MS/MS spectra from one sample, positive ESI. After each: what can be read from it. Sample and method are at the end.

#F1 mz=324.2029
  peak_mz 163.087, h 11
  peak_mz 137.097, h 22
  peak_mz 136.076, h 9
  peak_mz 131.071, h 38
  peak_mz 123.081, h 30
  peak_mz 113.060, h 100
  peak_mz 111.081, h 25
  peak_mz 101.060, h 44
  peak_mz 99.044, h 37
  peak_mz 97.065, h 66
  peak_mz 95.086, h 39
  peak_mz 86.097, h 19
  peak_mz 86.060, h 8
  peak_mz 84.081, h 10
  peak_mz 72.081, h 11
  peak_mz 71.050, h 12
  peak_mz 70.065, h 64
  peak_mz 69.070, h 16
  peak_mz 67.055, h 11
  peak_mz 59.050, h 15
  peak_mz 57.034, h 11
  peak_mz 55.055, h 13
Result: Ion formula C14H30NO7+; adduct and structure open. tR 2.8 min.
Annotated peaks: 137.097 C9H13O+ | 131.071 C6H11O3+ | 123.081 C8H11O+ | 113.060 C6H9O2+ | 111.081 C7H11O+ | 101.060 C5H9O2+ | 99.044 C5H7O2+ | 97.065 C6H9O+ | 95.086 C7H11+ | 71.050 C4H7O+ | 69.070 C5H9+ | 67.055 C5H7+ | 59.050 C3H7O+ | 57.034 C3H5O+ | 55.055 C4H7+

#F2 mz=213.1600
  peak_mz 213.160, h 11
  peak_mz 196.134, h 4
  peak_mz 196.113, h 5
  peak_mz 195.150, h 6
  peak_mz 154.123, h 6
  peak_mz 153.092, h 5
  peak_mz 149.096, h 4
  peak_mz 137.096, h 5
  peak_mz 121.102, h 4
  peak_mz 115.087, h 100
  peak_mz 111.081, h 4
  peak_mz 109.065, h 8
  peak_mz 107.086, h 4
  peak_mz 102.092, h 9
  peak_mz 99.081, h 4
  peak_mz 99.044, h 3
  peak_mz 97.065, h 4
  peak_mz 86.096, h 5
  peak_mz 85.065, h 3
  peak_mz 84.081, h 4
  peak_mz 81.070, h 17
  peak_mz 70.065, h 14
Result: Ion formula C11H21N2O2+; adduct and structure open. tR 2.8 min.
Annotated peaks: 213.160 precursor | 195.150 C11H19N2O+ (loss of H2O) | 154.123 C9H16NO+ (loss of C2H5NO) | 153.092 C9H13O2+ (loss of C2H8N2) | 149.096 C10H13O+ (loss of CH8N2O) | 137.096 C9H13O+ (loss of C2H8N2O) | 121.102 C9H13+ (loss of C2H8N2O2) | 115.087 C5H11N2O+ (loss of C6H10O) | 109.065 C7H9O+ | 102.092 C5H12NO+ | 97.065 C6H9O+ | 86.096 C5H12N+ | 84.081 C5H10N+ | 81.070 C6H9+ | 70.065 C4H8N+

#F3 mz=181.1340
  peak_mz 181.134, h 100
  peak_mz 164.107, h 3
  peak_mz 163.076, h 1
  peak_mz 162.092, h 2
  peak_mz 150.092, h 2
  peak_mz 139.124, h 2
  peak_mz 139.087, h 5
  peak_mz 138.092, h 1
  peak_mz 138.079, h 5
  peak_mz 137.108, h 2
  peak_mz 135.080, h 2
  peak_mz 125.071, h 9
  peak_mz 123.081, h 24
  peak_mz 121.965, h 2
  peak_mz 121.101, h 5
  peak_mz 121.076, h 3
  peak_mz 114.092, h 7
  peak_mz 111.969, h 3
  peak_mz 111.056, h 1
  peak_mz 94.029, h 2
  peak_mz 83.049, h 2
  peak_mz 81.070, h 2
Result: Ion formula C10H17N2O+; adduct and structure open. tR 2.8 min.
Annotated peaks: 181.134 precursor | 164.107 C10H14NO+ (loss of NH3) | 150.092 C9H12NO+ (loss of CH5N) | 139.124 C8H15N2+ (loss of C2H2O) | 139.087 C7H11N2O+ (loss of C3H6) | 138.092 C8H12NO+ (loss of C2H5N) | 138.079 C7H10N2O+• | 137.108 C8H13N2+ (loss of C2H4O) | 135.080 C9H11O+ (loss of CH6N2) | 125.071 C6H9N2O+ (loss of C4H8) | 123.081 C8H11O+ (loss of C2H6N2) | 121.101 C9H13+ (loss of CH4N2O) | 121.076 C7H9N2+ (loss of C3H8O) | 114.092 C6H12NO+ (loss of C4H5N) | 111.056 C5H7N2O+ (loss of C5H10) | 94.029 C5H4NO+ (loss of C5H13N) | 83.049 C5H7O+ (loss of C5H10N2) | 81.070 C6H9+

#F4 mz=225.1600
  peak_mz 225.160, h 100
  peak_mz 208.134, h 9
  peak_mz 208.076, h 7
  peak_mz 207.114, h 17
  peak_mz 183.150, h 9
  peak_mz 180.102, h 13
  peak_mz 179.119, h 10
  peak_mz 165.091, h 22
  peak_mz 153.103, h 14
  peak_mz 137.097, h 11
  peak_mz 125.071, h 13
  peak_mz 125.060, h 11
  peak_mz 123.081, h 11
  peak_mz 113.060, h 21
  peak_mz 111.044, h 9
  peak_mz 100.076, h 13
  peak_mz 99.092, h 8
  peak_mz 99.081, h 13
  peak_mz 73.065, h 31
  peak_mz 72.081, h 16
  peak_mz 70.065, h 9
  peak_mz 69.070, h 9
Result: Tentative composition C12H21N2O2+. tR 2.8 min.
Annotated peaks: 225.160 precursor | 208.134 C12H18NO2+ (loss of NH3) | 183.150 C10H19N2O+ (loss of C2H2O) | 180.102 C10H14NO2+ (loss of C2H7N) | 179.119 C10H15N2O+ (loss of C2H6O) | 165.091 C10H13O2+ (loss of C2H8N2) | 153.103 C8H13N2O+ (loss of C4H8O) | 137.097 C9H13O+ (loss of C3H8N2O) | 125.071 C6H9N2O+ | 125.060 C7H9O2+ | 123.081 C8H11O+ | 113.060 C6H9O2+ | 111.044 C6H7O2+ | 100.076 C5H10NO+ | 99.092 C5H11N2+ | 99.081 C6H11O+ | 73.065 C4H9O+ | 72.081 C4H10N+ | 70.065 C4H8N+ | 69.070 C5H9+

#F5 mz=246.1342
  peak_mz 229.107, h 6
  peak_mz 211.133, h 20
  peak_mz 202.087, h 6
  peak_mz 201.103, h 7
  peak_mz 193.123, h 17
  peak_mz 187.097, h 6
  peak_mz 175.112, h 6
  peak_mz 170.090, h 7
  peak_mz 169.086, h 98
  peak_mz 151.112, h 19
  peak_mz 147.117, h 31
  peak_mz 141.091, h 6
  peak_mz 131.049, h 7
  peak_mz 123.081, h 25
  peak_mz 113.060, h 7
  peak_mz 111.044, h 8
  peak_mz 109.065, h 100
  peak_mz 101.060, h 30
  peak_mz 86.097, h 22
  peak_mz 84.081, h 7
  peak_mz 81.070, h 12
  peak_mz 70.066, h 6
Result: Ion formula C11H20NO5+; adduct and structure open. tR 2.8 min.
Annotated peaks: 229.107 C11H17O5+ (loss of NH3) | 187.097 C9H15O4+ (loss of C2H5NO) | 169.086 C9H13O3+ (loss of C2H7NO2) | 151.112 C10H15O+ (loss of CH5NO4) | 141.091 C8H13O2+ | 131.049 C9H7O+ | 123.081 C8H11O+ | 113.060 C6H9O2+ | 111.044 C6H7O2+ | 109.065 C7H9O+ | 101.060 C5H9O2+ | 81.070 C6H9+

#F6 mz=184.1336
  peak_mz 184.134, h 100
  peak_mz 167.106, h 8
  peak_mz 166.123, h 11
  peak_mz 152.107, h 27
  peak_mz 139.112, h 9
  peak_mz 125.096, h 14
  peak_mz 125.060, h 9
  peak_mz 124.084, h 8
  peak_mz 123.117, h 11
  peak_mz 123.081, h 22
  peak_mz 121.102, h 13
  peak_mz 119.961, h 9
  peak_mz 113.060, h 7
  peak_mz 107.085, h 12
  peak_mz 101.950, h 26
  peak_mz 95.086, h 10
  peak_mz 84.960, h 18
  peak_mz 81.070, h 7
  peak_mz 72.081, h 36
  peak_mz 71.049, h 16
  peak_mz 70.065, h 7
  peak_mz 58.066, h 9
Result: Ion formula C10H18NO2+; adduct and structure open. tR 2.9 min.
Annotated peaks: 184.134 precursor | 167.106 C10H15O2+ (loss of NH3) | 166.123 C10H16NO+ (loss of H2O) | 152.107 C9H14NO+ (loss of CH4O) | 139.112 C9H15O+ (loss of CH3NO) | 125.096 C8H13O+ (loss of C2H5NO) | 125.060 C7H9O2+ (loss of C3H9N) | 123.117 C9H15+ (loss of CH3NO2) | 123.081 C8H11O+ (loss of C2H7NO) | 121.102 C9H13+ (loss of CH5NO2) | 113.060 C6H9O2+ (loss of C4H9N) | 107.085 C8H11+ (loss of C2H7NO2) | 95.086 C7H11+ (loss of C3H7NO2) | 81.070 C6H9+ | 72.081 C4H10N+ | 71.049 C4H7O+ | 70.065 C4H8N+ | 58.066 C3H8N+

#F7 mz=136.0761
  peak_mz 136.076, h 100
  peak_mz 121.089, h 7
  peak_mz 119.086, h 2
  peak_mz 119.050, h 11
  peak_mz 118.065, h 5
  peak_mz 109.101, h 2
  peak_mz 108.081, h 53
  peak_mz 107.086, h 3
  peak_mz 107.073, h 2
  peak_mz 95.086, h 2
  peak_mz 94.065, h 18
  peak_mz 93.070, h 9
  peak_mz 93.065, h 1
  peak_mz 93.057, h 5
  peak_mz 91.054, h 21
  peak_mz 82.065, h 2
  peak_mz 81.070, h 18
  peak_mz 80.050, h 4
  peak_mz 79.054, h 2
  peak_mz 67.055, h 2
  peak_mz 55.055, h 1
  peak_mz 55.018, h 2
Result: Ion formula C8H10NO+; adduct and structure open. tR 2.9 min.
Annotated peaks: 136.076 precursor | 119.050 C8H7O+ (loss of NH3) | 118.065 C8H8N+ (loss of H2O) | 108.081 C7H10N+ (loss of CO) | 94.065 C6H8N+ (loss of C2H2O) | 93.070 C7H9+ (loss of HNCO) | 91.054 C7H7+ (loss of CH3NO) | 81.070 C6H9+ (loss of C2HNO) | 80.050 C5H6N+ (loss of C3H4O) | 79.054 C6H7+ (loss of C2H3NO) | 55.018 C3H3O+ (loss of C5H7N)

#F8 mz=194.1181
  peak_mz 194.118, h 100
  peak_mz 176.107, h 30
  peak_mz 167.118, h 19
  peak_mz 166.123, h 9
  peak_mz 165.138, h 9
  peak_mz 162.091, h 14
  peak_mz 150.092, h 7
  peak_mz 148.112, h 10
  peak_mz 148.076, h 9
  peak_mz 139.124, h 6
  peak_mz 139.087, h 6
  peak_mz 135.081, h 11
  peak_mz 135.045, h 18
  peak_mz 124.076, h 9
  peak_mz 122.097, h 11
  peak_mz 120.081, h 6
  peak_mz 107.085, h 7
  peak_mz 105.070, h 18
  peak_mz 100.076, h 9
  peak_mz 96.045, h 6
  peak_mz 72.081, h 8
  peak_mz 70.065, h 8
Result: Ion formula C11H16NO2+; adduct and structure open. tR 2.9 min.
Annotated peaks: 194.118 precursor | 176.107 C11H14NO+ (loss of H2O) | 166.123 C10H16NO+ (loss of CO) | 162.091 C10H12NO+ (loss of CH4O) | 150.092 C9H12NO+ (loss of C2H4O) | 148.112 C10H14N+ (loss of CH2O2) | 148.076 C9H10NO+ (loss of C2H6O) | 135.081 C9H11O+ (loss of C2H5NO) | 135.045 C8H7O2+ (loss of C3H9N) | 124.076 C7H10NO+ (loss of C4H6O) | 122.097 C8H12N+ (loss of C3H4O2) | 120.081 C8H10N+ (loss of C3H6O2) | 107.085 C8H11+ (loss of C3H5NO2) | 105.070 C8H9+ (loss of C3H7NO2) | 100.076 C5H10NO+ (loss of C6H6O) | 96.045 C5H6NO+ (loss of C6H10O) | 72.081 C4H10N+ | 70.065 C4H8N+

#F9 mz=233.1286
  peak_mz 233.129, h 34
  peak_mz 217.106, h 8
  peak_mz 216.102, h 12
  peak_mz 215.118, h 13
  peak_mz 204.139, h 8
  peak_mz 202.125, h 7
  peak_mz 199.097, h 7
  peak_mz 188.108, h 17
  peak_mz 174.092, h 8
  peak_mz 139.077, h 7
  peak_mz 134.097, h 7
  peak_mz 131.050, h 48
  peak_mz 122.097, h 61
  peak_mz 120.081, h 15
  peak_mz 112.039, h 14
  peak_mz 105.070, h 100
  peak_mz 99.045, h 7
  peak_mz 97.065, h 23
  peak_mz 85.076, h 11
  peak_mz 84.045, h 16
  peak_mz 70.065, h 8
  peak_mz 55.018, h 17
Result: Likely formula C13H16N2O2 ([M+H]+, ion C13H17N2O2+). tR 2.9 min.
Annotated peaks: 233.129 precursor | 216.102 C13H14NO2+ (loss of NH3) | 215.118 C13H15N2O+ (loss of H2O) | 188.108 C12H14NO+ (loss of CH3NO) | 174.092 C11H12NO+ (loss of C2H5NO) | 139.077 C8H11O2+ (loss of C5H6N2) | 134.097 C9H12N+ (loss of C4H5NO2) | 131.050 C9H7O+ | 122.097 C8H12N+ | 120.081 C8H10N+ | 112.039 C5H6NO2+ | 105.070 C8H9+ | 99.045 C5H7O2+ | 97.065 C6H9O+ | 85.076 C4H9N2+ | 84.045 C4H6NO+ | 70.065 C4H8N+ | 55.018 C3H3O+

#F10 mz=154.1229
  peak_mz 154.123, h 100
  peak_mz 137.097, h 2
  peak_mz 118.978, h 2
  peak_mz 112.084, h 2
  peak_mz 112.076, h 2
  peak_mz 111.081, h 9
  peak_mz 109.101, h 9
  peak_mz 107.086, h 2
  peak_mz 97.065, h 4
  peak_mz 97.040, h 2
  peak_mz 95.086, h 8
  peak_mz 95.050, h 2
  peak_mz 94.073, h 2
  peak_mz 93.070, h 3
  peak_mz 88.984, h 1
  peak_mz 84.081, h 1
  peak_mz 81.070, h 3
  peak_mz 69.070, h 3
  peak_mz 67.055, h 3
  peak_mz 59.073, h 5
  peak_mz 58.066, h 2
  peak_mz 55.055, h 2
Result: Ion formula C9H16NO+; adduct and structure open. tR 2.9 min.
Annotated peaks: 154.123 precursor | 137.097 C9H13O+ (loss of NH3) | 112.076 C6H10NO+ (loss of C3H6) | 111.081 C7H11O+ (loss of C2H5N) | 109.101 C8H13+ (loss of CH3NO) | 107.086 C8H11+ (loss of CH5NO) | 97.065 C6H9O+ (loss of C3H7N) | 95.086 C7H11+ (loss of C2H5NO) | 95.050 C6H7O+ (loss of C3H9N) | 93.070 C7H9+ (loss of C2H7NO) | 84.081 C5H10N+ (loss of C4H6O) | 81.070 C6H9+ (loss of C3H7NO) | 69.070 C5H9+ (loss of C4H7NO) | 67.055 C5H7+ (loss of C4H9NO) | 58.066 C3H8N+ (loss of C6H8O) | 55.055 C4H7+ (loss of C5H9NO)

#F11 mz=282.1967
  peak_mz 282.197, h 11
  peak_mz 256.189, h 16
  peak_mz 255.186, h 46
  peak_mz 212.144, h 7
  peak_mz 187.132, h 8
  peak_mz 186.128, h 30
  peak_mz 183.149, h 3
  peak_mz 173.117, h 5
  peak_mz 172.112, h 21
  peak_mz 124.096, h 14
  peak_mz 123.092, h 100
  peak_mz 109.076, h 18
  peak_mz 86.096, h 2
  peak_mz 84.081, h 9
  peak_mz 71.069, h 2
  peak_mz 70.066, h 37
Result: Ion formula C18H24N3+; adduct and structure open. tR 2.9 min.
Annotated peaks: 282.197 precursor | 255.186 C17H23N2+ (loss of HCN) | 212.144 C15H18N+ (loss of C3H6N2) | 186.128 C13H16N+ (loss of C5H8N2) | 172.112 C12H14N+ | 123.092 C7H11N2+ | 109.076 C6H9N2+ | 84.081 C5H10N+ | 70.066 C4H8N+

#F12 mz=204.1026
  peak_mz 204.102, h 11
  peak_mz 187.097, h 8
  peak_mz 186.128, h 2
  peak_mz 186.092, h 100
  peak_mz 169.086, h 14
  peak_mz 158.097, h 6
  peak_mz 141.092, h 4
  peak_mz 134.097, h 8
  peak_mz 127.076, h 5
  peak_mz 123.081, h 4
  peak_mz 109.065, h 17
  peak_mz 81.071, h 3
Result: Likely formula C12H13NO2 ([M+H]+, ion C12H14NO2+). tR 3.0 min.
Annotated peaks: 204.102 precursor | 186.092 C12H12NO+ (loss of H2O) | 158.097 C11H12N+ (loss of CH2O2) | 134.097 C9H12N+ (loss of C3H2O2) | 127.076 C7H11O2+ (loss of C5H3N) | 123.081 C8H11O+ (loss of C4H3NO) | 109.065 C7H9O+ (loss of C5H5NO)
Structure candidates for C12H13NO2 [M+H]+, most likely first: 3-[(phenylamino)methylidene]pentane-2,4-dione, CC(=O)C(=CNc1ccccc1)C(C)=O: 0.25 | not listed: 0.75

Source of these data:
Source: Homo sapiens
Instrument: Q Exactive
Study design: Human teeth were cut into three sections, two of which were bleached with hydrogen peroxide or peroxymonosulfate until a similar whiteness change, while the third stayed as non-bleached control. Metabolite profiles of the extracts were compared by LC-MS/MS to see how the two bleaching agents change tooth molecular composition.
Material: tooth crown (enamel and dentin)
Method: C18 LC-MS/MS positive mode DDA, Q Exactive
Treatment: hydrogen peroxide bleaching
Title: phase 3 300 human teeth samples
Tags: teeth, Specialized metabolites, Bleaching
